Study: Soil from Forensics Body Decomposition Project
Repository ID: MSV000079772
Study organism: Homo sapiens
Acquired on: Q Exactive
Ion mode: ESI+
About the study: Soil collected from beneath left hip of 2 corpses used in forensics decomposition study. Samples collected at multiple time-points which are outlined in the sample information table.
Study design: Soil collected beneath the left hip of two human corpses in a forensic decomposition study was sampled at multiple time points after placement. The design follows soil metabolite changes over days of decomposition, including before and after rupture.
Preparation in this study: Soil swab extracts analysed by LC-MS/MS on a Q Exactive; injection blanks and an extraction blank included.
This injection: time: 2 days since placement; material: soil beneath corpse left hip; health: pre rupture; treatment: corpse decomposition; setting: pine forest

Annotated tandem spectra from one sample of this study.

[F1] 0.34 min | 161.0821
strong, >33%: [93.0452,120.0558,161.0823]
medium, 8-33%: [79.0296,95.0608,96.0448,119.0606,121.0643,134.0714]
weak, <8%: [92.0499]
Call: Ion formula C8H9N4+; adduct and structure open.
Annotated peaks: 161.0823 precursor | 134.0714 C7H8N3+ loss of HCN | 121.0643 C6H7N3+• | 120.0558 C6H6N3+ loss of C2H3N | 119.0606 C7H7N2+ loss of CH2N2 | 95.0608 C5H7N2+ loss of C3H2N2 | 93.0452 C5H5N2+ loss of C3H4N2 | 92.0499 C6H6N+ loss of C2H3N3 | 79.0296 C4H3N2+ loss of C4H6N2

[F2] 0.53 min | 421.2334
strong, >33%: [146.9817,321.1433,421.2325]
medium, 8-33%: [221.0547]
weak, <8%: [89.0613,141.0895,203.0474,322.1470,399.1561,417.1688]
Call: Likely formula C18H39O7P ([M+Na]+, ion C18H39NaO7P+). Class: Organic phosphoric acids and derivatives.
Annotated peaks: 421.2325 precursor | 321.1433 C12H27NaO6P+ | 221.0547 C6H15NaO5P+ | 146.9817 C2H5NaO4P+

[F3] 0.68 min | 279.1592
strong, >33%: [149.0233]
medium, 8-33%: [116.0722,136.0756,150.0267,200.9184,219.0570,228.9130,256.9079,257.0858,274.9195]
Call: Likely formula C16H22O4 ([M+H]+, ion C16H23O4+). Class: Benzene and substituted derivatives.
Annotated peaks: 149.0233 C8H5O3+
Ranked candidates for C16H22O4 [M+H]+: Dibutyl phthalate, CCCCOC(=O)c1ccccc1C(=O)OCCCC: 30% | Diisobutyl phthalate, CC(C)COC(=O)c1ccccc1C(=O)OCC(C)C: 6% | di-sec-butyl phthalate, CCC(C)OC(=O)c1ccccc1C(=O)OC(C)CC: 6% | Di-tert-butyl phthalate, CC(C)(C)OC(=O)c1ccccc1C(=O)OC(C)(C)C: 4% | MEHP, CCCCC(CC)COC(=O)c1ccccc1C(=O)O: 4% | none of these: 50%

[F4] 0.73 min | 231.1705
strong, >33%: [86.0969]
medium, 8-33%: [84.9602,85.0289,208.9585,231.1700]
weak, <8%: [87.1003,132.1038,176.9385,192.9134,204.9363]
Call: Likely formula C11H22N2O3 ([M+H]+, ion C11H23N2O3+). Class: Carboxylic acids and derivatives.
Annotated peaks: 231.1700 precursor | 86.0969 C5H12N+ | 85.0289 C4H5O2+

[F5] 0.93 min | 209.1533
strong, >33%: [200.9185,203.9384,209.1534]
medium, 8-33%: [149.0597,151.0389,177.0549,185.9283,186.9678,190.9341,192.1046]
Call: No confident match or formula.

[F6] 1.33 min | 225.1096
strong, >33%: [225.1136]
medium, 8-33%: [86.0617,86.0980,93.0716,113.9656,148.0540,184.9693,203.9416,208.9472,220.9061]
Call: Unassigned.

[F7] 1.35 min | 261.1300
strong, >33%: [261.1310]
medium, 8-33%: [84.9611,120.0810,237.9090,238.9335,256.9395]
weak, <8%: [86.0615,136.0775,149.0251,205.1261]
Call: Not annotated.

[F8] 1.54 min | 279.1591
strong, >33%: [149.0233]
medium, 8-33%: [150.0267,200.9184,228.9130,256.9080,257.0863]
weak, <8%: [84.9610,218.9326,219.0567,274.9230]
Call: Likely formula C16H22O4 ([M+H]+, ion C16H23O4+). Class: Benzene and substituted derivatives.
Annotated peaks: 149.0233 C8H5O3+
Ranked candidates for C16H22O4 [M+H]+: Dibutyl phthalate, CCCCOC(=O)c1ccccc1C(=O)OCCCC: 30% | Diisobutyl phthalate, CC(C)COC(=O)c1ccccc1C(=O)OCC(C)C: 6% | di-sec-butyl phthalate, CCC(C)OC(=O)c1ccccc1C(=O)OC(C)CC: 6% | Di-tert-butyl phthalate, CC(C)(C)OC(=O)c1ccccc1C(=O)OC(C)(C)C: 4% | MEHP, CCCCC(CC)COC(=O)c1ccccc1C(=O)O: 4% | none of these: 50%

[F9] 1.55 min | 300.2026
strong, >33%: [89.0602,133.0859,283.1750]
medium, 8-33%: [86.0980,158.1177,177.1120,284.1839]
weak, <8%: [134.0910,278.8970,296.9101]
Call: C12H26O7, seen as [M+NH4]+; assigned to Hexaethylene glycol, OCCOCCOCCOCCOCCOCCO.
Annotated peaks: 283.1750 C12H27O7+ loss of NH3 | 158.1177 C8H16NO2+ | 133.0859 C6H13O3+ (piece *CCOCCOCCO) | 89.0602 C4H9O2+ (piece *CCOCCO)
Ranked candidates for C12H26O7 [M+NH4]+: Hexaethylene glycol, OCCOCCOCCOCCOCCOCCO: 91% | none of these: 9%

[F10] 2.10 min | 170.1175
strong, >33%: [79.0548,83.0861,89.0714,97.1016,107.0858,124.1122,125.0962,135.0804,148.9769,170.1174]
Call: Ion formula C9H16NO2+; adduct and structure open.
Annotated peaks: 170.1174 precursor | 135.0804 C9H11O+ loss of H2O + NH3 | 125.0962 C8H13O+ loss of CH3NO | 124.1122 C8H14N+ loss of CH2O2 | 107.0858 C8H11+ loss of CH5NO2 | 97.1016 C7H13+ loss of C2H3NO2 | 83.0861 C6H11+ loss of C3H5NO2 | 79.0548 C6H7+ loss of C3H9NO2
Ranked candidates for C9H17NO3 [M+H-H2O]+: 9-amino-9-oxononanoic acid, NC(=O)CCCCCCCC(=O)O: 10% | none of these: 90%

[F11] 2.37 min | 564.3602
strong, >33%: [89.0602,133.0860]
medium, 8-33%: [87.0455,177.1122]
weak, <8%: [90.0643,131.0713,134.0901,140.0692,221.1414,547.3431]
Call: dodecaethylene glycol, C24H50O13, [M+NH4]+, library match (level 2). SMILES OCCOCCOCCOCCOCCOCCOCCOCCOCCOCCOCCOCCO. Compound class: Organooxygen compounds.
Annotated peaks: 177.1122 C8H17O4+ (piece *CCOCCOCCOCCO) | 133.0860 C6H13O3+ (piece *CCOCCOCCO) | 131.0713 C6H11O3+ | 89.0602 C4H9O2+ (piece *CCOCCO)

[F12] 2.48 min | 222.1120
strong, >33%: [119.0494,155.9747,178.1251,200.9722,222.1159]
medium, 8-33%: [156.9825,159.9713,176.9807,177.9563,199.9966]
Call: No confident match or formula.

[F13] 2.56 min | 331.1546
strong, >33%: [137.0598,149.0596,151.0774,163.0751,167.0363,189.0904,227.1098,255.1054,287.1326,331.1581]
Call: No annotation.

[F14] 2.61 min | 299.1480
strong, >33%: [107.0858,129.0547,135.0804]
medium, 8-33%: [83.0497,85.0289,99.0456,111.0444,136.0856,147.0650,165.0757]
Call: Likely formula C15H22O6 ([M+H]+, ion C15H23O6+).
Annotated peaks: 165.0757 C6H13O5+ | 147.0650 C6H11O4+ | 135.0804 C9H11O+ | 129.0547 C6H9O3+ | 111.0444 C6H7O2+ | 107.0858 C8H11+ | 85.0289 C4H5O2+ | 83.0497 C5H7O+
Ranked candidates for C15H22O6 [M+H]+: Cc1ccc(C2OCC(O)C(C(O)C(O)CO)O2)cc1C: 17% | Cc1ccc(C2OC(CO)C(O)C(C(O)CO)O2)cc1C: 8% | Cc1ccc(C2OCC(O)C(C(O)C(O)CO)O2)c(C)c1: 6% | none of these: 69%

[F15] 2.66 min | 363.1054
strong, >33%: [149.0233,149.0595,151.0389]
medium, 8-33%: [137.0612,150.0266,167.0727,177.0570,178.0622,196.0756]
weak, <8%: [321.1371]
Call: Likely formula C18H18O8 ([M+H]+, ion C18H19O8+).
Annotated peaks: 178.0622 C10H10O3+• | 151.0389 C8H7O3+ | 149.0595 C9H9O2+ | 149.0233 C8H5O3+
Ranked candidates for C18H18O8 [M+H]+: COc1cc(C(=O)C(CO)Oc2ccc(C(=O)O)cc2OC)ccc1O (in silico): 21% | none of these: 79%

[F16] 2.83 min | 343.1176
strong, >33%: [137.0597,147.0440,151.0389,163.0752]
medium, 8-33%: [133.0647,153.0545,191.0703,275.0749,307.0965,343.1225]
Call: Ion formula C19H19O6+; adduct and structure open.
Annotated peaks: 307.0965 C19H15O4+ loss of 2 H2O | 191.0703 C11H11O3+ | 163.0752 C10H11O2+ | 153.0545 C8H9O3+ | 151.0389 C8H7O3+ | 147.0440 C9H7O2+ | 137.0597 C8H9O2+ | 133.0647 C9H9O+

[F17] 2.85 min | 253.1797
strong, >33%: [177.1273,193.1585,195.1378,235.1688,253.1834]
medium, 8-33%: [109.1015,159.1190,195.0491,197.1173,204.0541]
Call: Likely formula C15H24O3 ([M+H]+, ion C15H25O3+).
Annotated peaks: 235.1688 C15H23O2+ loss of H2O | 197.1173 C11H17O3+ loss of C4H8 | 195.1378 C12H19O2+ loss of C3H6O | 193.1585 C13H21O+ loss of C2H4O2 | 177.1273 C12H17O+ loss of C3H8O2 | 109.1015 C8H13+

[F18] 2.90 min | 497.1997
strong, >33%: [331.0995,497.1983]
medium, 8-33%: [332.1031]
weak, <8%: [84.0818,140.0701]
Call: Likely formula C22H34O11 ([M+Na]+, ion C22H34NaO11+).
Annotated peaks: 497.1983 precursor | 331.0995 C12H20NaO9+

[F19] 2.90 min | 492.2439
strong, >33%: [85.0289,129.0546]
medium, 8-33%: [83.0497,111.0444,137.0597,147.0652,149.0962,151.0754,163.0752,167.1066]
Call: Likely formula C22H34O11 ([M+NH4]+, ion C22H38NO11+).
Annotated peaks: 167.1066 C10H15O2+ | 163.0752 C10H11O2+ | 151.0754 C9H11O2+ | 149.0962 C10H13O+ | 147.0652 C6H11O4+ | 137.0597 C8H9O2+ | 129.0546 C6H9O3+ | 111.0444 C6H7O2+ | 85.0289 C4H5O2+ | 83.0497 C5H7O+

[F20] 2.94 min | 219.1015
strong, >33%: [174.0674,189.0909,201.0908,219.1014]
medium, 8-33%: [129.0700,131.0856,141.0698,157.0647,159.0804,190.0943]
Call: Ion formula C13H15O3+; adduct and structure open. May be an in-source fragment.
Annotated peaks: 219.1014 precursor | 201.0908 C13H13O2+ loss of H2O | 189.0909 C12H13O2+ loss of CH2O | 174.0674 C11H10O2+• | 159.0804 C11H11O+ loss of C2H4O2 | 157.0647 C11H9O+ loss of C2H6O2 | 141.0698 C11H9+ loss of C2H6O3 | 131.0856 C10H11+ loss of C3H4O3 | 129.0700 C10H9+ loss of C3H6O3
